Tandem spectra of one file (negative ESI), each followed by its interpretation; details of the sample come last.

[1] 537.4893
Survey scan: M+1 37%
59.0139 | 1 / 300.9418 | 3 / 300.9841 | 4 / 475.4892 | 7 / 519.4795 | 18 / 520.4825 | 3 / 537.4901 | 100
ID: Likely formula C34H66O4 ([M-H]-, ion C34H65O4-). Elutes at 487 s. Energy setting: 28.
Peak formulas, by exact mass: 537.4901 C34H65O4- precursor; 519.4795 C34H63O3- (H2O lost); 475.4892 C33H63O- (CH2O3 lost); 59.0139 C2H3O2-

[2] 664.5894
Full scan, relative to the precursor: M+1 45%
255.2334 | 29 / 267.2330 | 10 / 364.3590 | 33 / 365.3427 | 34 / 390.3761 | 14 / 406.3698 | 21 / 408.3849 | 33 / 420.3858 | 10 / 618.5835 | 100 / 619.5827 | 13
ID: Ion formula C41H78NO5-; adduct and structure open. Elutes at 561 s. Energy setting: 28.
Peak formulas, by exact mass: 618.5835 C40H76NO3- (CH2O2 lost); 420.3858 C27H50NO2-; 408.3849 C26H50NO2-; 406.3698 C26H48NO2-; 390.3761 C26H48NO-; 365.3427 C24H45O2-; 364.3590 C24H46NO-; 267.2330 C17H31O2-; 255.2334 C16H31O2-

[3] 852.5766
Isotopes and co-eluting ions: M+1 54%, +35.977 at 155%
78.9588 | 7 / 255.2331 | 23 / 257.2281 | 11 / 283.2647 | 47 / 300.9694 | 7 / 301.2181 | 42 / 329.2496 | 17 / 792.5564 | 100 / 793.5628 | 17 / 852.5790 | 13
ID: Fragments are those of a phosphatidylcholine. Mass fits PC 38:5, C46H82NO8P, as [M+HCOO]-. Elutes at 513 s. Energy setting: 28.
Peak formulas, by exact mass: 852.5790 C47H83NO10P- precursor; 793.5628 C45H80NO8P-•; 792.5564 C45H79NO8P- (C2H4O2 lost); 329.2496 C22H33O2-; 301.2181 C20H29O2-; 283.2647 C18H35O2-; 257.2281 C19H29-; 255.2331 C16H31O2-; 78.9588 O3P-

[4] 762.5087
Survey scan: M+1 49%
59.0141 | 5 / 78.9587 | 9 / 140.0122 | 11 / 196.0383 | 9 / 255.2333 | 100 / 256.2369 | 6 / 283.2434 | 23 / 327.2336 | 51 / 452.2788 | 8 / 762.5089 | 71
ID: [M-H]- of PE 16:0_22:6, C43H74NO8P (rule-based lipid annotation). Double-bond positions are not determined. Elutes at 504 s. Energy setting: 28.
Peak formulas, by exact mass: 762.5089 C43H73NO8P- precursor; 452.2788 C21H43NO7P-; 327.2336 C22H31O2-; 283.2434 C21H31-; 255.2333 C16H31O2-; 196.0383 C5H11NO5P-; 140.0122 C2H7NO4P-; 78.9587 O3P-; 59.0141 C2H3O2-

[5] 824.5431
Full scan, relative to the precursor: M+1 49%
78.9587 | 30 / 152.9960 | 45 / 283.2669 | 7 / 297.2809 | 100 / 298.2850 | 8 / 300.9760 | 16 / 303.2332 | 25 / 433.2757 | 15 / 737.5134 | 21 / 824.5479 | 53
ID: Head-group and chain ions give phosphatidylserine: PS 19:0_20:4, C45H80NO10P, [M-H]-. Elutes at 524 s. Energy setting: 28.
Peak formulas, by exact mass: 824.5479 C45H79NO10P- precursor; 737.5134 C42H74O8P- (C3H5NO2 lost); 433.2757 C29H37O3-; 303.2332 C20H31O2-; 300.9760 C10H6O9P-; 297.2809 C19H37O2-; 152.9960 C3H6O5P-; 78.9587 O3P-

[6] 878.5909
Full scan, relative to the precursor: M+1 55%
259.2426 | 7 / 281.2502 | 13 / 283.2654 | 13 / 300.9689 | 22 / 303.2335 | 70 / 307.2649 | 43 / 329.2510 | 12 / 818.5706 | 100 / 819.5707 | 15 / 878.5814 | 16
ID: Head-group and chain ions give phosphatidylcholine: PC 20:2_20:4, C48H84NO8P, [M+HCOO]-. Double-bond positions are not determined. Elutes at 507 s. Energy setting: 28.
Peak formulas, by exact mass: 818.5706 C47H81NO8P- (C2H4O2 lost); 307.2649 C20H35O2-; 303.2335 C20H31O2-; 283.2654 C18H35O2-; 281.2502 C18H33O2-; 259.2426 C19H31-

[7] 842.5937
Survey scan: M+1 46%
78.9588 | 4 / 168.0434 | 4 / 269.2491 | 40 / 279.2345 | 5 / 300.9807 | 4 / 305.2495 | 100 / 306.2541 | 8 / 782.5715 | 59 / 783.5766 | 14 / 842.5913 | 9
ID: phosphatidylcholine; PC 17:0_20:3; C45H84NO8P; [M+HCOO]-. Chain lengths come from the fragments; sn-positions and double-bond positions are open. Elutes at 521 s. Energy setting: 28.
Peak formulas, by exact mass: 842.5913 C46H85NO10P- precursor; 782.5715 C44H81NO8P- (C2H4O2 lost); 305.2495 C20H33O2-; 279.2345 C18H31O2-; 269.2491 C17H33O2-; 168.0434 C4H11NO4P-

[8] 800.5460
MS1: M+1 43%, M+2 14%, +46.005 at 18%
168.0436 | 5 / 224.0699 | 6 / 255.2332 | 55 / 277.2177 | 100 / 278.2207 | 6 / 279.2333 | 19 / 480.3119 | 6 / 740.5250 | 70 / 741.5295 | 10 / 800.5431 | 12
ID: Lipid: PC 16:0_18:3 (C42H78NO8P, [M+HCOO]-). Elutes at 502 s. Energy setting: 28.
Peak formulas, by exact mass: 800.5431 C43H79NO10P- precursor; 740.5250 C41H75NO8P- (C2H4O2 lost); 480.3119 C23H47NO7P-; 279.2333 C18H31O2-; 277.2177 C18H29O2-; 255.2332 C16H31O2-; 224.0699 C7H15NO5P-; 168.0436 C4H11NO4P-

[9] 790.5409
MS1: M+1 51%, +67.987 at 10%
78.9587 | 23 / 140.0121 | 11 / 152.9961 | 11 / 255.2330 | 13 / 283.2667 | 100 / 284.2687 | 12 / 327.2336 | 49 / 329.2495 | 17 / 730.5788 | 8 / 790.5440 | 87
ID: PE 18:0_22:6, C45H78NO8P, [M-H]-; phosphatidylethanolamine by its class-specific fragments. Elutes at 539 s. Energy setting: 28.
Peak formulas, by exact mass: 790.5440 C45H77NO8P- precursor; 329.2495 C22H33O2-; 327.2336 C22H31O2-; 255.2330 C16H31O2-; 152.9961 C3H6O5P-; 140.0121 C2H7NO4P-; 78.9587 O3P-

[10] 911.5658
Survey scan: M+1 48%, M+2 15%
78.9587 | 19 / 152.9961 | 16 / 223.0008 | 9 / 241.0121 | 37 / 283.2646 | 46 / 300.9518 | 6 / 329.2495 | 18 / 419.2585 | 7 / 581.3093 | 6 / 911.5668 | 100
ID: PI 18:0_22:5, C49H85O13P, [M-H]-; phosphatidylinositol by its class-specific fragments. Elutes at 510 s. Energy setting: 28.
Peak formulas, by exact mass: 911.5668 C49H84O13P- precursor; 581.3093 C27H50O11P-; 329.2495 C22H33O2-; 283.2646 C18H35O2-; 241.0121 C6H10O8P-; 223.0008 C6H8O7P-; 152.9961 C3H6O5P-; 78.9587 O3P-

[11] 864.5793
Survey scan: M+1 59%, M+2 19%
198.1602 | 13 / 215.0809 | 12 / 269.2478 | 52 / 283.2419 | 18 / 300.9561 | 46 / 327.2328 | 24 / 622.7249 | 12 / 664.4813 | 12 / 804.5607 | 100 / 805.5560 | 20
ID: Level 3: PC 17:0_22:6 | C47H82NO8P | [M+HCOO]-. Elutes at 511 s. Energy setting: 28.
Peak formulas, by exact mass: 327.2328 C22H31O2-; 215.0809 C9H13NO5-•

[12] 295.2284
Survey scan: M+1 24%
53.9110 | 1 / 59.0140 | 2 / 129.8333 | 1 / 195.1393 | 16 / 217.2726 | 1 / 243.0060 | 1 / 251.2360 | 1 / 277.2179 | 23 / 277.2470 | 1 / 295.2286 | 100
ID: Ion formula C18H31O3-; adduct and structure open. Likely class: Fatty Acyls. Possibly formed in the source. Elutes at 493 s. Energy setting: 28.
Peak formulas, by exact mass: 295.2286 C18H31O3- precursor; 277.2179 C18H29O2- (H2O lost); 195.1393 C12H19O2- (C6H12O lost); 59.0140 C2H3O2-

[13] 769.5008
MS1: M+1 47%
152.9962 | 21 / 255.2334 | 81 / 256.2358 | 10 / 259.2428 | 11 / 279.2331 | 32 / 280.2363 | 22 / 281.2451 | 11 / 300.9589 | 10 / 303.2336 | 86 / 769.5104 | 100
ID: phosphatidylglycerol (or its isomer BMP); PG 36:4; C42H75O10P; [M-H]-. Elutes at 496 s. Energy setting: 28.
Peak formulas, by exact mass: 769.5104 C42H74O10P- precursor; 303.2336 C20H31O2-; 279.2331 C18H31O2-; 259.2428 C19H31-; 255.2334 C16H31O2-; 152.9962 C3H6O5P-

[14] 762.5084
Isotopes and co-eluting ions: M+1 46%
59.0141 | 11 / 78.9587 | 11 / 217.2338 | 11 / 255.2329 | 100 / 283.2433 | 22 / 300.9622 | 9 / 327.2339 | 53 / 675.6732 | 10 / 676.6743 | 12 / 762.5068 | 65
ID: Level 3: PE 16:0_22:6 | C43H74NO8P | [M-H]-. Elutes at 551 s. Energy setting: 28.
Peak formulas, by exact mass: 762.5068 C43H73NO8P- precursor; 327.2339 C22H31O2-; 283.2433 C21H31-; 255.2329 C16H31O2-; 78.9587 O3P-; 59.0141 C2H3O2-

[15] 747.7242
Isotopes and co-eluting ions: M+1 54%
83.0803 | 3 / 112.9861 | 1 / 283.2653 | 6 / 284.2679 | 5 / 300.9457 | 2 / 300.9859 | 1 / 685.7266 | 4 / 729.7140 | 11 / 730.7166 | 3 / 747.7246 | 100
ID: Likely formula C49H96O4 ([M-H]-, ion C49H95O4-). Likely class: Fatty Acyls. Elutes at 556 s. Energy setting: 28.
Possible structures for C49H96O4 [M-H]- (probability): nonatetracontanedioic acid, O=C(O)CCCCCCCCCCCCCCCCCCCCCCCCCCCCCCCCCCCCCCCCCCCCCCCC(=O)O, p=18%; 2,2-bis(18-methylnonadecyl)nonanedioic acid, CC(C)CCCCCCCCCCCCCCCCCC(CCCCCCCCCCCCCCCCCC(C)C)(CCCCCCC(=O)O)C(=O)O, p=15%; none of these, p=67%
Peak formulas, by exact mass: 747.7246 C49H95O4- precursor; 729.7140 C49H93O3- (H2O lost); 685.7266 C48H93O- (CH2O3 lost); 283.2653 C18H35O2-

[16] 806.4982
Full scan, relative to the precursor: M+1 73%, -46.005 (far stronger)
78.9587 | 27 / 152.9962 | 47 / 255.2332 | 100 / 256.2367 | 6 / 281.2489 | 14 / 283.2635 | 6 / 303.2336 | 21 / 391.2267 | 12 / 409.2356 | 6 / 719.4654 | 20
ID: PS 38:6, C44H74NO10P, [M-H]-; phosphatidylserine by its class-specific fragments. Elutes at 493 s. Energy setting: 28.
Peak formulas, by exact mass: 719.4654 C41H68O8P- (C3H5NO2 lost); 409.2356 C19H38O7P-; 391.2267 C19H36O6P-; 303.2336 C20H31O2-; 283.2635 C18H35O2-; 281.2489 C18H33O2-; 255.2332 C16H31O2-; 152.9962 C3H6O5P-; 78.9587 O3P-

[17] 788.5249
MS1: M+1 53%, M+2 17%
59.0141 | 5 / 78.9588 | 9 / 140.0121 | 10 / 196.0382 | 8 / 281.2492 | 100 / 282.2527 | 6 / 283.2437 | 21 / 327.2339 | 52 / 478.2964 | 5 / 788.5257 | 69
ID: phosphatidylethanolamine; PE 18:1_22:6; C45H76NO8P; [M-H]-. Elutes at 504 s. Energy setting: 28.
Peak formulas, by exact mass: 788.5257 C45H75NO8P- precursor; 327.2339 C22H31O2-; 283.2437 C21H31-; 281.2492 C18H33O2-; 196.0382 C5H11NO5P-; 140.0121 C2H7NO4P-; 78.9588 O3P-; 59.0141 C2H3O2-

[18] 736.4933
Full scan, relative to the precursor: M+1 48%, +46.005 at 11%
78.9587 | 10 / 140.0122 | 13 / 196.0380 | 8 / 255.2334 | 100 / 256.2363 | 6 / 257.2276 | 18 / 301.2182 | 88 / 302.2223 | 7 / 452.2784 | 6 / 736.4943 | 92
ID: Fragments are those of a phosphatidylethanolamine. Mass fits PE 16:0_20:5, C41H72NO8P, as [M-H]-. Elutes at 501 s. Energy setting: 28.
Peak formulas, by exact mass: 736.4943 C41H71NO8P- precursor; 452.2784 C21H43NO7P-; 301.2182 C20H29O2-; 257.2276 C19H29-; 255.2334 C16H31O2-; 196.0380 C5H11NO5P-; 140.0122 C2H7NO4P-; 78.9587 O3P-

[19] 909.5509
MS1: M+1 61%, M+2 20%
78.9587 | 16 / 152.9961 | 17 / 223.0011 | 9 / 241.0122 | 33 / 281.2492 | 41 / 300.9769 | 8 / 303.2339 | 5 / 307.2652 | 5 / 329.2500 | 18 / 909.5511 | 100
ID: Lipid: PI 18:1_22:5 (C49H83O13P, [M-H]-). Elutes at 492 s. Energy setting: 28.
Peak formulas, by exact mass: 909.5511 C49H82O13P- precursor; 329.2500 C22H33O2-; 307.2652 C20H35O2-; 303.2339 C20H31O2-; 300.9769 C10H6O9P-; 281.2492 C18H33O2-; 241.0122 C6H10O8P-; 223.0011 C6H8O7P-; 152.9961 C3H6O5P-; 78.9587 O3P-

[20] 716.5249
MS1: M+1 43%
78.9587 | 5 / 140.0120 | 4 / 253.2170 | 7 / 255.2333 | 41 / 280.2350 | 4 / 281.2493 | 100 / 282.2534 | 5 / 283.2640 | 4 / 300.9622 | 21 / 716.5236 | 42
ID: [M-H]- of PE 16:0_18:1, C39H76NO8P (rule-based lipid annotation). Elutes at 536 s. Energy setting: 28.
Peak formulas, by exact mass: 716.5236 C39H75NO8P- precursor; 283.2640 C18H35O2-; 281.2493 C18H33O2-; 255.2333 C16H31O2-; 253.2170 C16H29O2-; 140.0120 C2H7NO4P-; 78.9587 O3P-

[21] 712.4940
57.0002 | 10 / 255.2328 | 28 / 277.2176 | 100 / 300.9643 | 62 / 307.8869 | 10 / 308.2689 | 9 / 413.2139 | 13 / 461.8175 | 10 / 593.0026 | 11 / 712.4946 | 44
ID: Likely formula C39H72NO8P ([M-H]-, ion C39H71NO8P-). Elutes at 508 s. Energy setting: 28.
Peak formulas, by exact mass: 712.4946 C39H71NO8P- precursor; 277.2176 C18H29O2-; 255.2328 C16H31O2-

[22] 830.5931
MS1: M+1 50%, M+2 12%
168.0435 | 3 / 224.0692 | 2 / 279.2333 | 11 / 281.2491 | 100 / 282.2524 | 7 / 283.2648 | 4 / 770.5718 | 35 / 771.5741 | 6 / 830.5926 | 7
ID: [M+HCOO]- of PC 18:1_18:1, C44H84NO8P (rule-based lipid annotation). Elutes at 520 s. Energy setting: 28.
Peak formulas, by exact mass: 830.5926 C45H85NO10P- precursor; 770.5718 C43H81NO8P- (C2H4O2 lost); 283.2648 C18H35O2-; 281.2491 C18H33O2-; 279.2333 C18H31O2-

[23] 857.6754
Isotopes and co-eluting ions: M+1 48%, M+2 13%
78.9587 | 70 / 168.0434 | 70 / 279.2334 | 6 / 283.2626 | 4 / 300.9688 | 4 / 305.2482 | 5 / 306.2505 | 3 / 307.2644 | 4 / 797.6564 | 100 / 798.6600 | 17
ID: Level 3: SM 42:2;O2 | C47H93N2O6P | [M+HCOO]-. Elutes at 546 s. Energy setting: 28.
Peak formulas, by exact mass: 797.6564 C46H90N2O6P- (C2H4O2 lost); 307.2644 C20H35O2-; 305.2482 C20H33O2-; 279.2334 C18H31O2-; 168.0434 C4H11NO4P-; 78.9587 O3P-

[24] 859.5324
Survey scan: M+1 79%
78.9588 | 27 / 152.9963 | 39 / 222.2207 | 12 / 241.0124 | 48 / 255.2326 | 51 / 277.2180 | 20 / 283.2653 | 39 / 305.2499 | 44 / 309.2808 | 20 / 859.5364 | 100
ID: Fragments are those of a phosphatidylinositol. Mass fits PI 36:3, C45H81O13P, as [M-H]-. Elutes at 509 s. Energy setting: 28.
Peak formulas, by exact mass: 859.5364 C45H80O13P- precursor; 309.2808 C20H37O2-; 305.2499 C20H33O2-; 283.2653 C18H35O2-; 277.2180 C18H29O2-; 255.2326 C16H31O2-; 241.0124 C6H10O8P-; 152.9963 C3H6O5P-; 78.9588 O3P-

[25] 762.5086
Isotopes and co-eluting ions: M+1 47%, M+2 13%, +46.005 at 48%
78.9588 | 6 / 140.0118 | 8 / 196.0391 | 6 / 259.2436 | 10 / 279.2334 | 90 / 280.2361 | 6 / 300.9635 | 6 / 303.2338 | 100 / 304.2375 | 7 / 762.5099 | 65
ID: Head-group and chain ions give phosphatidylethanolamine: PE 18:2_20:4, C43H74NO8P, [M-H]-. Elutes at 496 s. Energy setting: 28.
Peak formulas, by exact mass: 762.5099 C43H73NO8P- precursor; 303.2338 C20H31O2-; 279.2334 C18H31O2-; 259.2436 C19H31-; 196.0391 C5H11NO5P-; 140.0118 C2H7NO4P-; 78.9588 O3P-

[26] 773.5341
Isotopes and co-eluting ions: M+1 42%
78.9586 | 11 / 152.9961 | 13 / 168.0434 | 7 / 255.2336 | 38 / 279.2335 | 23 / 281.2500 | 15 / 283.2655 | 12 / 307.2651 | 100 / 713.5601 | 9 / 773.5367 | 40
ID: Lipid: PG 36:2 (C42H79O10P, [M-H]-). Elutes at 511 s. Energy setting: 28.
Peak formulas, by exact mass: 773.5367 C42H78O10P- precursor; 307.2651 C20H35O2-; 283.2655 C18H35O2-; 281.2500 C18H33O2-; 279.2335 C18H31O2-; 255.2336 C16H31O2-; 152.9961 C3H6O5P-; 78.9586 O3P-

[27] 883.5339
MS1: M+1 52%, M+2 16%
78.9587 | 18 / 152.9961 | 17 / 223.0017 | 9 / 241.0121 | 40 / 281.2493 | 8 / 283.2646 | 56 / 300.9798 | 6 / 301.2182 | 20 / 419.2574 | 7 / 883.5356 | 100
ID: Fragments are those of a phosphatidylinositol. Mass fits PI 18:0_20:5, C47H81O13P, as [M-H]-. Elutes at 498 s. Energy setting: 28.
Peak formulas, by exact mass: 883.5356 C47H80O13P- precursor; 419.2574 C21H40O6P-; 301.2182 C20H29O2-; 283.2646 C18H35O2-; 281.2493 C18H33O2-; 241.0121 C6H10O8P-; 223.0017 C6H8O7P-; 152.9961 C3H6O5P-; 78.9587 O3P-

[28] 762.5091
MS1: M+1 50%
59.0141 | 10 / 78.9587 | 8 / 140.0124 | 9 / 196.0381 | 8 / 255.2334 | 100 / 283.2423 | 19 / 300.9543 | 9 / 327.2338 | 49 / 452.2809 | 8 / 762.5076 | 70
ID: [M-H]- of PE 16:0_22:6, C43H74NO8P (rule-based lipid annotation). Elutes at 542 s. Energy setting: 28.
Peak formulas, by exact mass: 762.5076 C43H73NO8P- precursor; 327.2338 C22H31O2-; 255.2334 C16H31O2-; 196.0381 C5H11NO5P-; 140.0124 C2H7NO4P-; 78.9587 O3P-; 59.0141 C2H3O2-

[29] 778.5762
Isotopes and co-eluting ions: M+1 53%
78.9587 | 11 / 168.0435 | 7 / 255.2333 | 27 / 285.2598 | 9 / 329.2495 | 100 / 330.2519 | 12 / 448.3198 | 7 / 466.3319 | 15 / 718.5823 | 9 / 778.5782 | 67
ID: Likely formula C45H82NO7P ([M-H]-, ion C45H81NO7P-). Elutes at 536 s. Energy setting: 28.
Peak formulas, by exact mass: 778.5782 C45H81NO7P- precursor; 466.3319 C23H49NO6P-; 448.3198 C23H47NO5P-; 329.2495 C22H33O2-; 285.2598 C21H33-; 255.2333 C16H31O2-; 168.0435 C4H11NO4P-; 78.9587 O3P-

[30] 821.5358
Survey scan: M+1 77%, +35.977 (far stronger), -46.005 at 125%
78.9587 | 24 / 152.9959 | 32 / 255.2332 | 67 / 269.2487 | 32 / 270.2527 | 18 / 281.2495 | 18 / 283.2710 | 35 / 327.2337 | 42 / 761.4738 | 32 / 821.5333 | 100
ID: [M-H]- of PG 40:6, C46H79O10P (rule-based lipid annotation). Elutes at 494 s. Energy setting: 28.
Peak formulas, by exact mass: 821.5333 C46H78O10P- precursor; 327.2337 C22H31O2-; 281.2495 C18H33O2-; 269.2487 C17H33O2-; 255.2332 C16H31O2-; 152.9959 C3H6O5P-; 78.9587 O3P-

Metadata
Organism: Mus musculus
Acquired on: Thermo Q Exactive HF hybrid Orbitrap
Study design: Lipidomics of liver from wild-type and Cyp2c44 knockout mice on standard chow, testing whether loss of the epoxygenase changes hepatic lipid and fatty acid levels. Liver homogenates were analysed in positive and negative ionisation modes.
Medium: standard chow diet
Material: liver
Study: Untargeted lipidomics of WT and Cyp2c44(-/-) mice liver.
